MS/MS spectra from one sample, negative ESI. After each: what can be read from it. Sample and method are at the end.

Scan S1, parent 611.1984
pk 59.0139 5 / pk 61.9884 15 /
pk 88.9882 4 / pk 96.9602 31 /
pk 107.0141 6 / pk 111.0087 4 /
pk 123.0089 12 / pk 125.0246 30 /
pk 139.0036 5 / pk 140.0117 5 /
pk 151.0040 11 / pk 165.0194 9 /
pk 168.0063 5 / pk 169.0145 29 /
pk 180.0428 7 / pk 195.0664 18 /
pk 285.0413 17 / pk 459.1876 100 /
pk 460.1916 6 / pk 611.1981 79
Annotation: Ion formula C28H35O15-; adduct and structure open. (p = 1.00). CE 27.5.
Fragment ions: 611.1981 C28H35O15- precursor; 459.1876 C21H31O11-; 285.0413 C15H9O6-; 195.0664 C10H11O4-; 169.0145 C7H5O5-; 165.0194 C8H5O4-; 125.0246 C6H5O3-; 111.0087 C5H3O3-; 88.9882 C2HO4-; 59.0139 C2H3O2-

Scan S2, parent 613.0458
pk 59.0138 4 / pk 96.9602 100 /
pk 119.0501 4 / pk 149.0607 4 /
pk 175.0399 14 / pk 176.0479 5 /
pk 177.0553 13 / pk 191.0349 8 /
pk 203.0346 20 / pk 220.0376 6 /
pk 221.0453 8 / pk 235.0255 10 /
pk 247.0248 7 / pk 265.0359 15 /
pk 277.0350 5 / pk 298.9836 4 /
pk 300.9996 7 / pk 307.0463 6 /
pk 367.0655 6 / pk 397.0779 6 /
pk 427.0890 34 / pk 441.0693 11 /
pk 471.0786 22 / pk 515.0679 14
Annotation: Not annotated. CE 27.5.

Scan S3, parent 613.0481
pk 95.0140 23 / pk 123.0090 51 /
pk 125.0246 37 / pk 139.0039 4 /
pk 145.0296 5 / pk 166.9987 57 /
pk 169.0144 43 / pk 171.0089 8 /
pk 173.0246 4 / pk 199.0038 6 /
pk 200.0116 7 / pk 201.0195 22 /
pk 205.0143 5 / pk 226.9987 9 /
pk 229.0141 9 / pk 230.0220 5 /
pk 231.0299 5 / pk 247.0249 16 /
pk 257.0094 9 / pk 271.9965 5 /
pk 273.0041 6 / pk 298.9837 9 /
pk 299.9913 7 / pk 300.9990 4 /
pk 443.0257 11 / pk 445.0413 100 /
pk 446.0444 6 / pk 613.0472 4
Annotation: Ion formula probably C27H17O17-. (p = 0.80). CE 27.5.
Fragment ions: 613.0472 C27H17O17- precursor; 445.0413 C20H13O12-; 443.0257 C20H11O12-; 247.0249 C12H7O6-; 231.0299 C12H7O5-; 169.0144 C7H5O5-; 145.0296 C9H5O2-; 125.0246 C6H5O3-; 95.0140 C5H3O2-

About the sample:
Organism listed for the study: Punica granatum
Mass spectrometer: Q Exactive
Project: Reference metabolome of Punica granatum, several tissues, redundant spectra removed
